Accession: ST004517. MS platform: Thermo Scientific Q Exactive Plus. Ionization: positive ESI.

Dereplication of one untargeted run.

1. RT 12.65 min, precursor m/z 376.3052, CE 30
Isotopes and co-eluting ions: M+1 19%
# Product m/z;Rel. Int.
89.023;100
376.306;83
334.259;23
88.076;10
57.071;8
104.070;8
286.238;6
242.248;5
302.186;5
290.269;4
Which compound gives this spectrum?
Ion formula C20H42NO5+; adduct and structure open. Another ion of the same compound would help confirm this.

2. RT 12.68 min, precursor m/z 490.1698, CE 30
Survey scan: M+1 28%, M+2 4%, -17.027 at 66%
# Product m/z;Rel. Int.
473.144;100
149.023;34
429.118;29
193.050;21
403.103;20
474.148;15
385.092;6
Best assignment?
Likely formula C24H24O10 ([M+NH4]+, ion C24H28NO10+). Class: Carboxylic acids and derivatives.
Structure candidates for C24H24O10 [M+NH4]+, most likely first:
  O=C1OCCOCCOC(=O)c2ccc(cc2)C(=O)OCCOCCOC(=O)c2ccc1cc2 (0.22)
  O=C1OCCOCCOC(=O)c2cccc(c2)C(=O)OCCOCCOC(=O)c2cccc1c2 (0.13)
  O=C1OCCOCCOC(=O)c2ccccc2C(=O)OCCOCCOC(=O)c2ccccc21 (0.05)
  none of these (0.60)

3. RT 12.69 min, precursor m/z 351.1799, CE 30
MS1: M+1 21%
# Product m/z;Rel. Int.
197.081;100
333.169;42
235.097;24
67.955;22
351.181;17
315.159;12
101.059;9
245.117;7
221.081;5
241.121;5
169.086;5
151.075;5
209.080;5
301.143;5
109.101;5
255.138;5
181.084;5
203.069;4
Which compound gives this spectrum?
Likely formula C19H26O6 ([M+H]+, ion C19H27O6+).
